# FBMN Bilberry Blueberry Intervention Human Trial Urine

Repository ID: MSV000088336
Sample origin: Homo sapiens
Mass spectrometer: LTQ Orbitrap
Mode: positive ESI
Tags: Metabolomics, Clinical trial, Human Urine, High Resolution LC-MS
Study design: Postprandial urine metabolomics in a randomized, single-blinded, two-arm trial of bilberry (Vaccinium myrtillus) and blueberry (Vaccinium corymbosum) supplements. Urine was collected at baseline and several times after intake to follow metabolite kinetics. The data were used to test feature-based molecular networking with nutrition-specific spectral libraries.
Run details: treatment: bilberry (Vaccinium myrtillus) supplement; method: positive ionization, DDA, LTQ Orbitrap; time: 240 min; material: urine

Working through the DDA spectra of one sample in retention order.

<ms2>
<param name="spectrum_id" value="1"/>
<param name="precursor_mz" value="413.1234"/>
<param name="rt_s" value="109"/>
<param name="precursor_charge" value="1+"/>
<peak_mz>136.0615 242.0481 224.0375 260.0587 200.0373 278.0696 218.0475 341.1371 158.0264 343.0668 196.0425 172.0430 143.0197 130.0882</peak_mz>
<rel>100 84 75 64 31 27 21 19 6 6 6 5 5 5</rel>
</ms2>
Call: Ion C15H21N6O6S+, likely [M+H]+ of C15H20N6O6S; structure open. (p = 0.97).
Possible structures for C15H20N6O6S [M+H]+ (probability): CC(=O)NC(CSCC1OC(n2cnc3c(N)ncnc32)C(O)C1O)C(=O)O (in silico): 0.19 | none of these: 0.81
Peaks: 136.0615: C5H6N5+ | 158.0264: C6H8NO2S+ | 172.0430: C7H10NO2S+ | 196.0425: C9H10NO2S+ | 200.0373: C8H10NO3S+ | 218.0475: C8H12NO4S+ loss of C7H9N5O2 | 224.0375: C10H10NO3S+ loss of C5H11N5O3 | 242.0481: C10H12NO4S+ loss of C5H9N5O2 | 341.1371: C13H21N6O3S+ loss of C2O3

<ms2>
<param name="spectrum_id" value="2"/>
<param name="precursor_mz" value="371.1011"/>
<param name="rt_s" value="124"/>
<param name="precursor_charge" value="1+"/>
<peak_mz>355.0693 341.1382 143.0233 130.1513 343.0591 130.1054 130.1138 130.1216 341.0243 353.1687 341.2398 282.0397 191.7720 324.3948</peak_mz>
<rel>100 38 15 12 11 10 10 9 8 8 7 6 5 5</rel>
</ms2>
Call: No confident match or formula.

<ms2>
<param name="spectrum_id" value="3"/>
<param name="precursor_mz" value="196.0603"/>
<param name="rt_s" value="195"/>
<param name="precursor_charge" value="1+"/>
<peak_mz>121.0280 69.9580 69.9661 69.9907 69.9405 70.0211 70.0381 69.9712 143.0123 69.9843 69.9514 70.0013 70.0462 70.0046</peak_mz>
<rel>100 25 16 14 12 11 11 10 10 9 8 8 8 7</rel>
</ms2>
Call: The ion is C9H10NO4+. (p = 0.96).
Peaks: 121.0280: C7H5O2+ loss of C2H5NO2

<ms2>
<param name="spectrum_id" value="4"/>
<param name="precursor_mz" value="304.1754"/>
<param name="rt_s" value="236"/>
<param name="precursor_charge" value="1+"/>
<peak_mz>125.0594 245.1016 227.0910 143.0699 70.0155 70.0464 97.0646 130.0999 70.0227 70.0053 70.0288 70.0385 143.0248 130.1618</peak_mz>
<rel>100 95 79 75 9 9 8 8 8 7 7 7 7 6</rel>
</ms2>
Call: The ion is C14H26NO6+. (p = 1.00).
Peaks: 70.0288: C3H4NO+ | 97.0646: C6H9O+ | 125.0594: C7H9O2+ loss of C7H17NO4 | 143.0699: C7H11O3+ loss of C7H15NO3 | 227.0910: C11H15O5+ loss of C3H11NO | 245.1016: C11H17O6+ loss of C3H9N

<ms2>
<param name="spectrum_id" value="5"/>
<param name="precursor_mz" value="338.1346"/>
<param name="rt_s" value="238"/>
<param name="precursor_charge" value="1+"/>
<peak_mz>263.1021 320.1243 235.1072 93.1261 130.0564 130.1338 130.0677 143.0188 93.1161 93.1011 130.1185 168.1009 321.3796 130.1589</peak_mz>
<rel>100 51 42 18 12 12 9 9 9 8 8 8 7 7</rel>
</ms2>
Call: Ion C15H20N3O6+, likely [M+H]+ of C15H19N3O6; structure open. (p = 0.92).
Peaks: 168.1009: C9H14NO2+ loss of C6H6N2O4 | 235.1072: C12H15N2O3+ loss of C3H5NO3 | 263.1021: C13H15N2O4+ loss of C2H5NO2 | 320.1243: C15H18N3O5+ loss of H2O

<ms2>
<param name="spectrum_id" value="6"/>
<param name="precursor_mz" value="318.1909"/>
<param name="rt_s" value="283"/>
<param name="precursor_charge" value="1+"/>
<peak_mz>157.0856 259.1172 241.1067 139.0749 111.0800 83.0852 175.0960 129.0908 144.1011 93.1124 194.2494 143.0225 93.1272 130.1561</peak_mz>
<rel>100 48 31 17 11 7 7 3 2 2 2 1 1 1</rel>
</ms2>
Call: The ion is C15H28NO6+. Class: Fatty Acyls. (p = 1.00).
Peaks: 83.0852: C6H11+ | 111.0800: C7H11O+ | 139.0749: C8H11O2+ loss of C7H17NO4 | 157.0856: C8H13O3+ loss of C7H15NO3 | 175.0960: C8H15O4+ loss of C7H13NO2 | 241.1067: C12H17O5+ loss of C3H11NO | 259.1172: C12H19O6+ loss of C3H9N

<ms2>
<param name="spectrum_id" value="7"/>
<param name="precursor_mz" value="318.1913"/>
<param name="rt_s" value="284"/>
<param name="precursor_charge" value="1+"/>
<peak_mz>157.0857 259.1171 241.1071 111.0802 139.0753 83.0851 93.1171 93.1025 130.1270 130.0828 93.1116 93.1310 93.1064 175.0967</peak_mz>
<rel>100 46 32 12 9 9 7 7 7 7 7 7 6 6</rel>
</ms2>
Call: The ion is C15H28NO6+. Class: Fatty Acyls. (p = 1.00).
Peaks: 83.0851: C6H11+ | 111.0802: C7H11O+ | 139.0753: C8H11O2+ loss of C7H17NO4 | 157.0857: C8H13O3+ loss of C7H15NO3 | 175.0967: C8H15O4+ loss of C7H13NO2 | 241.1071: C12H17O5+ loss of C3H11NO | 259.1171: C12H19O6+ loss of C3H9N

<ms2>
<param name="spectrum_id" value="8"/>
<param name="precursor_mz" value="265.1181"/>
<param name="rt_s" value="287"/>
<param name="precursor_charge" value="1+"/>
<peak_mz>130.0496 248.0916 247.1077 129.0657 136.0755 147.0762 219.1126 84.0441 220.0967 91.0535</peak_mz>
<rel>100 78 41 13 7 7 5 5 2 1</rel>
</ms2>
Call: Phenylacetylglutamine, C13H16N2O4, [M+H]+, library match (level 2). SMILES NC(=O)CCC(NC(=O)Cc1ccccc1)C(=O)O. Belongs to Organic acids and derivatives / Carboxylic acids and derivatives.
Peaks: 84.0441: C4H6NO+ loss of C9H11NO3 | 91.0535: C7H7+ benzyl/tropylium | 129.0657: C5H9N2O2+ loss of C8H8O2 | 130.0496: C5H8NO3+ from *C(CCC(N)=O)C(=O)O | 136.0755: C8H10NO+ from *NC(=O)Cc1ccccc1 | 147.0762: C5H11N2O3+ from *NC(CCC(N)=O)C(=O)O | 247.1077: C13H15N2O3+ loss of H2O | 248.0916: C13H14NO4+ loss of NH3

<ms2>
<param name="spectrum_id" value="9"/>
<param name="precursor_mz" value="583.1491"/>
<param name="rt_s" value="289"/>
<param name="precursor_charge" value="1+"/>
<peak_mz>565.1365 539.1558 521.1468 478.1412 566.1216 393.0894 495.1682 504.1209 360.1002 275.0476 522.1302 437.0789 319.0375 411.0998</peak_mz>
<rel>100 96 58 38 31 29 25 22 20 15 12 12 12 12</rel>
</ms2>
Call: Level 4: C28H20FN8O6+.
Peaks: 411.0998: C22H12FN6O2+ loss of C6H8N2O4 | 478.1412: C26H17FN7O2+ loss of C2H3NO4 | 495.1682: C26H20FN8O2+ loss of C2O4 | 504.1209: C27H15FN7O3+ loss of CH5NO3 | 521.1468: C27H18FN8O3+ loss of CH2O3 | 522.1302: C27H17FN7O4+ loss of CH3NO2 | 539.1558: C27H20FN8O4+ loss of CO2 | 565.1365: C28H18FN8O5+ loss of H2O | 566.1216: C28H17FN7O6+ loss of NH3

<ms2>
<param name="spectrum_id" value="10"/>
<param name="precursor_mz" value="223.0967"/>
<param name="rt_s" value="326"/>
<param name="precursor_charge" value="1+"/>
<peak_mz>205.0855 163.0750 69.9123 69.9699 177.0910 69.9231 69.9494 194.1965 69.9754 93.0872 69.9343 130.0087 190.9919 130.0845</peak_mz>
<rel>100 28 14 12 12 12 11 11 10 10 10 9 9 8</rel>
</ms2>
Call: The ion is C12H15O4+. (p = 1.00).
Peaks: 163.0750: C10H11O2+ loss of C2H4O2 | 177.0910: C11H13O2+ loss of CH2O2 | 205.0855: C12H13O3+ loss of H2O

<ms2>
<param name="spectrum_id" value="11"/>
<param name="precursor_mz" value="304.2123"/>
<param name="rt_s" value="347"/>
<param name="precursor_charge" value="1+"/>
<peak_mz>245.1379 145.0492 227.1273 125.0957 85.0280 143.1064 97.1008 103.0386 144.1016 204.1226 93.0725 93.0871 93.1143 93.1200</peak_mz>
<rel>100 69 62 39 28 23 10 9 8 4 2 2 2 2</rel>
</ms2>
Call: The ion is C15H30NO5+. (p = 0.98).
Peaks: 85.0280: C4H5O2+ | 97.1008: C7H13+ | 103.0386: C4H7O3+ | 125.0957: C8H13O+ loss of C7H17NO4 | 143.1064: C8H15O2+ loss of C7H15NO3 | 144.1016: C7H14NO2+ loss of C8H16O3 | 145.0492: C6H9O4+ loss of C9H21NO | 227.1273: C12H19O4+ loss of C3H11NO | 245.1379: C12H21O5+ loss of C3H9N

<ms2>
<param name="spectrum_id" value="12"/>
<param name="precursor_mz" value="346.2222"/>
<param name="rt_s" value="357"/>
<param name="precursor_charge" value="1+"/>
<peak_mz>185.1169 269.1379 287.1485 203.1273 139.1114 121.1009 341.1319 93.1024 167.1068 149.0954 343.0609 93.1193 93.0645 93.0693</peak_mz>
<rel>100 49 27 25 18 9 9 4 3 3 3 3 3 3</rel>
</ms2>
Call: The ion is C17H32NO6+. (p = 1.00).
Peaks: 121.1009: C9H13+ | 139.1114: C9H15O+ | 185.1169: C10H17O3+ loss of C7H15NO3 | 203.1273: C10H19O4+ loss of C7H13NO2 | 269.1379: C14H21O5+ loss of C3H11NO | 287.1485: C14H23O6+ loss of C3H9N

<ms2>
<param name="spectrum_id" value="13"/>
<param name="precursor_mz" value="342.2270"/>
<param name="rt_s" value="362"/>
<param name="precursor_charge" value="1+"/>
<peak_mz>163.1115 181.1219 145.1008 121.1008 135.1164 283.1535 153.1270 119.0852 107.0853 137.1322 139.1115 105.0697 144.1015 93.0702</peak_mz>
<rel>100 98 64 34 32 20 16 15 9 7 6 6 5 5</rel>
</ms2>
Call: The ion is C18H32NO5+. (p = 1.00).
Peaks: 93.0702: C7H9+ | 105.0697: C8H9+ | 107.0853: C8H11+ | 119.0852: C9H11+ | 121.1008: C9H13+ | 135.1164: C10H15+ | 137.1322: C10H17+ | 139.1115: C9H15O+ | 144.1015: C7H14NO2+ loss of C11H18O3 | 145.1008: C11H13+ loss of C7H19NO5 | 153.1270: C10H17O+ loss of C8H15NO4 | 163.1115: C11H15O+ loss of C7H17NO4 | 181.1219: C11H17O2+ loss of C7H15NO3 | 283.1535: C15H23O5+ loss of C3H9N

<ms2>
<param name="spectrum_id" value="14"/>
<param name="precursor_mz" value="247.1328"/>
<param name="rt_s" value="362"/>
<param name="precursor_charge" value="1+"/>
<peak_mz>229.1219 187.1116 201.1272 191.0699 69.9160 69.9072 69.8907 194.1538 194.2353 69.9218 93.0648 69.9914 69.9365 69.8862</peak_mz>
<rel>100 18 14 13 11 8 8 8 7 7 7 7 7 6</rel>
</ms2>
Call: The ion is C15H19O3+. (p = 1.00).
Peaks: 187.1116: C13H15O+ loss of C2H4O2 | 191.0699: C11H11O3+ loss of C4H8 | 201.1272: C14H17O+ loss of CH2O2 | 229.1219: C15H17O2+ loss of H2O

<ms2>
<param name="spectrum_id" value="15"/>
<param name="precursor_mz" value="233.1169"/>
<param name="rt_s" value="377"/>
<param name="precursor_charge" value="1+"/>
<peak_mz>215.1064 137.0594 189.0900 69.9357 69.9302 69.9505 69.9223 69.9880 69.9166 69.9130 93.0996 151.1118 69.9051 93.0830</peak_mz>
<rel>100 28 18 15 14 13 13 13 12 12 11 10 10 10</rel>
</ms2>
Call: The ion is C14H17O3+. (p = 0.99).
Possible structures for C14H18O4 [M+H-H2O]+ (probability): delta-CEHC, Cc1cc(O)cc2c1OC(C)(CCC(=O)O)CC2: 0.30 | none of these: 0.70
Peaks: 137.0594: C8H9O2+ loss of C6H8O | 151.1118: C10H15O+ loss of C4H2O2 | 189.0900: C12H13O2+ loss of C2H4O | 215.1064: C14H15O2+ loss of H2O

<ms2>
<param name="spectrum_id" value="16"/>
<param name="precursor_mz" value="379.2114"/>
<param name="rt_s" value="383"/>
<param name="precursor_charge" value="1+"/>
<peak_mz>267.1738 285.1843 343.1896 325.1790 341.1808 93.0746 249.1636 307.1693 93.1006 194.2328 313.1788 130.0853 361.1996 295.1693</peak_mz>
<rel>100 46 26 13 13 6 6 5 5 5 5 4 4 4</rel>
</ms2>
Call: Ion C21H31O6+, likely [M+H]+ of C21H30O6; structure open. Class: Steroids and steroid derivatives. (p = 0.95).
Possible structures for C21H30O6 [M+H]+ (probability): 6-beta-Hydroxycortisol, CC12CCC(=O)C=C1C(O)CC1C2C(O)CC2(C)C1CCC2(O)C(=O)CO: 0.24 | 18-hydroxycortisol, CC12CCC(=O)C=C1CCC1C2C(O)CC2(CO)C1CCC2(O)C(=O)CO: 0.17 | CC12C=CC(=O)CC1(O)CCC1C2C(O)CC2(C)C1CCC2(O)C(=O)CO: 0.08 | CC12CCC(=O)C=C1CC(O)C1C2C(O)CC2(C)C1CCC2(O)C(=O)CO: 0.07 | CC12CCC(=O)C=C1CCC1C2C(O)CC2(C)C1CCC2(O)C(=O)C(O)O: 0.05 | none of these: 0.39
Peaks: 249.1636: C19H21+ loss of C2H10O6 | 267.1738: C19H23O+ loss of C2H8O5 | 285.1843: C19H25O2+ loss of C2H6O4 | 307.1693: C21H23O2+ loss of H8O4 | 313.1788: C20H25O3+ loss of CH6O3 | 325.1790: C21H25O3+ loss of 3 H2O | 343.1896: C21H27O4+ loss of 2 H2O | 361.1996: C21H29O5+ loss of H2O

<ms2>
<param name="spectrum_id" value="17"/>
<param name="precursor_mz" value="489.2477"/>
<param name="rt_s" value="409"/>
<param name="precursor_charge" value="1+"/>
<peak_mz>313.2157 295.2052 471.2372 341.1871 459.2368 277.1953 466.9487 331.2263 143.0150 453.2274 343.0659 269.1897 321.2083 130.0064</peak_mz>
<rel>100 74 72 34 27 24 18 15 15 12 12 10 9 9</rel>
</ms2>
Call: The ion is C27H37O8+. (p = 0.95).
Peaks: 269.1897: C19H25O+ | 277.1953: C21H25+ | 295.2052: C21H27O+ loss of C6H10O7 | 313.2157: C21H29O2+ loss of C6H8O6 | 331.2263: C21H31O3+ loss of C6H6O5 | 453.2274: C27H33O6+ loss of 2 H2O | 459.2368: C26H35O7+ loss of CH2O | 471.2372: C27H35O7+ loss of H2O

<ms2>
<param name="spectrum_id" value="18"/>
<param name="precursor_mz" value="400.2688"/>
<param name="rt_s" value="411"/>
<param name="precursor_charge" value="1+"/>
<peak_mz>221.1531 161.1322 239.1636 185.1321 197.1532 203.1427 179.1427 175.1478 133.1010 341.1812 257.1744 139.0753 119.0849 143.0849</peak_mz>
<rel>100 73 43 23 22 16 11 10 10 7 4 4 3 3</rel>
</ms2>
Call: The ion is C21H38NO6+. (p = 1.00).
Peaks: 133.1010: C10H13+ | 161.1322: C12H17+ | 175.1478: C13H19+ | 179.1427: C12H19O+ | 185.1321: C14H17+ | 197.1532: C12H21O2+ | 203.1427: C14H19O+ loss of C7H19NO5 | 221.1531: C14H21O2+ loss of C7H17NO4 | 239.1636: C14H23O3+ loss of C7H15NO3 | 257.1744: C14H25O4+ loss of C7H13NO2

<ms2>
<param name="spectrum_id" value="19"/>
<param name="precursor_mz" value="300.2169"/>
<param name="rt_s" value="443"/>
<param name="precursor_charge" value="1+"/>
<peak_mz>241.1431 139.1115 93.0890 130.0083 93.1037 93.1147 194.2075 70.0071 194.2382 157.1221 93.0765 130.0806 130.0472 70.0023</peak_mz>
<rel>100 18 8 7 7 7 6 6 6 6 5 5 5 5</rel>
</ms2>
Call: The ion is C16H30NO4+. (p = 0.90).
Peaks: 139.1115: C9H15O+ loss of C7H15NO3 | 157.1221: C9H17O2+ loss of C7H13NO2 | 241.1431: C13H21O4+ loss of C3H9N

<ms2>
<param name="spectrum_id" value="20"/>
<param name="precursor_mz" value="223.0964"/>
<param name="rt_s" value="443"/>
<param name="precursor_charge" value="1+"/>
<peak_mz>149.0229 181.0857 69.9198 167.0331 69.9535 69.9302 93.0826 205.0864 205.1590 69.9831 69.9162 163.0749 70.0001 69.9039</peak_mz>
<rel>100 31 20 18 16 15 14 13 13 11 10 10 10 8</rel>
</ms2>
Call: The ion is C12H15O4+. (p = 0.98).
Peaks: 149.0229: C8H5O3+ loss of C4H10O | 163.0749: C10H11O2+ loss of C2H4O2 | 167.0331: C8H7O4+ loss of C4H8 | 181.0857: C10H13O3+ loss of C2H2O | 205.0864: C12H13O3+ loss of H2O

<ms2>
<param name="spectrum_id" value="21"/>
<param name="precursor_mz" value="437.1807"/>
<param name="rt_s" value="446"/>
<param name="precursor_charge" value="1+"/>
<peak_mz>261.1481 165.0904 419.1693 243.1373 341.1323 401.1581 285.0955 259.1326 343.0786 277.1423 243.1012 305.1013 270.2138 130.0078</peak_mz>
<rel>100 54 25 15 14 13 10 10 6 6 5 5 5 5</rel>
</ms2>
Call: The ion is C22H29O9+. (p = 0.95).
Peaks: 165.0904: C10H13O2+ | 243.1012: C15H15O3+ loss of C7H14O6 | 243.1373: C16H19O2+ loss of C6H10O7 | 259.1326: C16H19O3+ loss of C6H10O6 | 261.1481: C16H21O3+ loss of C6H8O6 | 277.1423: C16H21O4+ loss of C6H8O5 | 285.0955: C13H17O7+ loss of C9H12O2 | 305.1013: C16H17O6+ loss of C6H12O3 | 401.1581: C22H25O7+ loss of 2 H2O | 419.1693: C22H27O8+ loss of H2O

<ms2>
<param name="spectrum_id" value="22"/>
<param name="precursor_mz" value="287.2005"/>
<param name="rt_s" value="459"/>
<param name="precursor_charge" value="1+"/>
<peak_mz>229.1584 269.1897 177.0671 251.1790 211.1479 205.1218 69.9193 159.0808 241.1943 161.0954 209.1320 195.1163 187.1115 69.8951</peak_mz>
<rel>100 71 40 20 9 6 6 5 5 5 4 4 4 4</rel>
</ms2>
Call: Ion C19H27O2+, likely [M+H]+ of C19H26O2; structure open. (p = 0.90).
Peaks: 159.0808: C11H11O+ loss of C8H16O | 161.0954: C11H13O+ loss of C8H14O | 187.1115: C13H15O+ loss of C6H12O | 205.1218: C13H17O2+ loss of C6H10 | 209.1320: C16H17+ loss of C3H10O2 | 211.1479: C16H19+ loss of C3H8O2 | 229.1584: C16H21O+ loss of C3H6O | 241.1943: C18H25+ loss of CH2O2 | 251.1790: C19H23+ loss of 2 H2O | 269.1897: C19H25O+ loss of H2O

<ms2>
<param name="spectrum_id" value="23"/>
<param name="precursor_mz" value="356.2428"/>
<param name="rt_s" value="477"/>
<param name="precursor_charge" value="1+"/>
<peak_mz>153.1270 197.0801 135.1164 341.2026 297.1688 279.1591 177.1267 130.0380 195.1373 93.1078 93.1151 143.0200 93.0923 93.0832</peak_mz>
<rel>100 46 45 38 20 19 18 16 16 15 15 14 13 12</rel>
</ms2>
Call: The ion is C19H34NO5+. (p = 0.94).
Peaks: 135.1164: C10H15+ | 143.0200: C5H5NO4+• | 153.1270: C10H17O+ | 177.1267: C12H17O+ loss of C7H17NO4 | 195.1373: C12H19O2+ loss of C7H15NO3 | 197.0801: C10H13O4+ loss of C9H21NO | 279.1591: C16H23O4+ loss of C3H11NO | 297.1688: C16H25O5+ loss of C3H9N

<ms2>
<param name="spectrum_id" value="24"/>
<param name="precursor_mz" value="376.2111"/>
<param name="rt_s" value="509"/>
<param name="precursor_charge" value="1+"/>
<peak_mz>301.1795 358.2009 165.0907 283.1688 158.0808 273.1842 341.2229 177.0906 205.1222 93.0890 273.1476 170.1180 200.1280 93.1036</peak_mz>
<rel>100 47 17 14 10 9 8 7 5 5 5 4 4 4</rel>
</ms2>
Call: Ion C21H30NO5+, likely [M+H]+ of C21H29NO5; structure open. (p = 0.74).
Peaks: 158.0808: C7H12NO3+ | 165.0907: C10H13O2+ | 170.1180: C9H16NO2+ | 177.0906: C11H13O2+ loss of C10H17NO3 | 200.1280: C10H18NO3+ loss of C11H12O2 | 205.1222: C13H17O2+ loss of C8H13NO3 | 273.1476: C17H21O3+ loss of C4H9NO2 | 273.1842: C18H25O2+ loss of C3H5NO3 | 283.1688: C19H23O2+ loss of C2H7NO3 | 301.1795: C19H25O3+ loss of C2H5NO2 | 358.2009: C21H28NO4+ loss of H2O

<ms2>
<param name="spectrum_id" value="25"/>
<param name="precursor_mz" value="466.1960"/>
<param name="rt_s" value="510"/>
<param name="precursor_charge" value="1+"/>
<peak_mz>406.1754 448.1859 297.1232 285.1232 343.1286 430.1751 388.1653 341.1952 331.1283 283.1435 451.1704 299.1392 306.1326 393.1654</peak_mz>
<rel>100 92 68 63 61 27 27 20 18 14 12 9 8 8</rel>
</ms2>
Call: Ion C25H28N3O6+, likely [M+H]+ of C25H27N3O6; structure open. (p = 0.94).
Possible structures for C25H27N3O6 [M+H]+ (probability): Uroerythrin, C=CC1=C(C)C(=O)N=C1C=c1[nH]c(=Cc2[nH]c(O)c(C)c2CCC(=O)O)c(CCC(=O)O)c1C: 0.25 | C=CC1=C(C)C(=Cc2[nH]c(C=C3NC(=O)C(C)=C3CCC(=O)O)c(CCC(=O)O)c2C)NC1=O: 0.23 | none of these: 0.52
Peaks: 283.1435: C17H19N2O2+ loss of C8H9NO4 | 285.1232: C16H17N2O3+ loss of C9H11NO3 | 297.1232: C17H17N2O3+ loss of C8H11NO3 | 299.1392: C17H19N2O3+ loss of C8H9NO3 | 306.1326: C16H20NO5+ loss of C9H8N2O | 331.1283: C17H19N2O5+ loss of C8H9NO | 343.1286: C18H19N2O5+ loss of C7H9NO | 388.1653: C23H22N3O3+ loss of C2H6O3 | 406.1754: C23H24N3O4+ loss of C2H4O2 | 430.1751: C25H24N3O4+ loss of 2 H2O | 448.1859: C25H26N3O5+ loss of H2O

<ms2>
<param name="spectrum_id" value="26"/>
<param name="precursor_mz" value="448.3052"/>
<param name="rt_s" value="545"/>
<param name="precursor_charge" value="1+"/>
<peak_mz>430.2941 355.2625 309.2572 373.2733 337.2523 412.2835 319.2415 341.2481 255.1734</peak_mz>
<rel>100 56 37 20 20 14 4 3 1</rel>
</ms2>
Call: The ion is C26H42NO5+. Class: Steroids and steroid derivatives. (p = 1.00).
Peaks: 309.2572: C23H33+ loss of C3H9NO5 | 319.2415: C24H31+ loss of C2H11NO5 | 337.2523: C24H33O+ loss of C2H9NO4 | 355.2625: C24H35O2+ loss of C2H7NO3 | 373.2733: C24H37O3+ loss of C2H5NO2 | 412.2835: C26H38NO3+ loss of 2 H2O | 430.2941: C26H40NO4+ loss of H2O

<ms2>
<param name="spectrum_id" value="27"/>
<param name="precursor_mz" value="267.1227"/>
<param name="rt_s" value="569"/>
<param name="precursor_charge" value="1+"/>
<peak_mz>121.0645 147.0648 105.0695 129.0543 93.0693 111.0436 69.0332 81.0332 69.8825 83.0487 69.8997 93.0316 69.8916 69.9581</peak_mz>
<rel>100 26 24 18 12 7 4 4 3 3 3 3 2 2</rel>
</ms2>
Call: The ion is C14H19O5+. (p = 0.99).
Peaks: 69.0332: C4H5O+ loss of C10H14O4 | 93.0693: C7H9+ loss of C7H10O5 | 105.0695: C8H9+ loss of C6H10O5 | 111.0436: C6H7O2+ loss of C8H12O3 | 121.0645: C8H9O+ loss of C6H10O4 | 129.0543: C6H9O3+ loss of C8H10O2 | 147.0648: C6H11O4+ loss of C8H8O

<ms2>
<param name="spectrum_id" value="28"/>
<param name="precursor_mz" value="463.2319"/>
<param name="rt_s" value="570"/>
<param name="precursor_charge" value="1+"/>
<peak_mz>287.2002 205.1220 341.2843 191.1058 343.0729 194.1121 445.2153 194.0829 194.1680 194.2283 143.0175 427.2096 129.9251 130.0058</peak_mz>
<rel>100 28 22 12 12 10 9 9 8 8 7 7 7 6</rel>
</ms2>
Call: The ion is C25H35O8+. (p = 0.94).
Peaks: 143.0175: C2H7O7+ | 191.1058: C12H15O2+ | 205.1220: C13H17O2+ | 287.2002: C19H27O2+ loss of C6H8O6 | 427.2096: C25H31O6+ loss of 2 H2O

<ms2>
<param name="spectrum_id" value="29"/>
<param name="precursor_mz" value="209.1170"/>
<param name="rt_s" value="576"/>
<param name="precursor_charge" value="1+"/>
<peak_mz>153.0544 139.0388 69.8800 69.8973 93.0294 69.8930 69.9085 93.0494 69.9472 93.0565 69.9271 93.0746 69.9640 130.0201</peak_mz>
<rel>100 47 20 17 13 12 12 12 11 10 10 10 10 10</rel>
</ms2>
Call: The ion is C12H17O3+. (p = 0.96).
Possible structures for C12H16O3 [M+H]+ (probability): Primin, CCCCCC1=CC(=O)C=C(OC)C1=O: 0.19 | none of these: 0.81
Peaks: 139.0388: C7H7O3+ loss of C5H10 | 153.0544: C8H9O3+ loss of C4H8

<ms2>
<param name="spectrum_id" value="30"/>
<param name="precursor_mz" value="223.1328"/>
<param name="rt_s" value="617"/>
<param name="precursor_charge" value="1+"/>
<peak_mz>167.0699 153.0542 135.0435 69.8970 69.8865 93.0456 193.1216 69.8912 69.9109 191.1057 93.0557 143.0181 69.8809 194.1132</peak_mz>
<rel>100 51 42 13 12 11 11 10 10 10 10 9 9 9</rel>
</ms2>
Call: The ion is C13H19O3+. (p = 0.98).
Peaks: 135.0435: C8H7O2+ loss of C5H12O | 153.0542: C8H9O3+ loss of C5H10 | 167.0699: C9H11O3+ loss of C4H8 | 191.1057: C12H15O2+ loss of CH4O | 193.1216: C12H17O2+ loss of CH2O
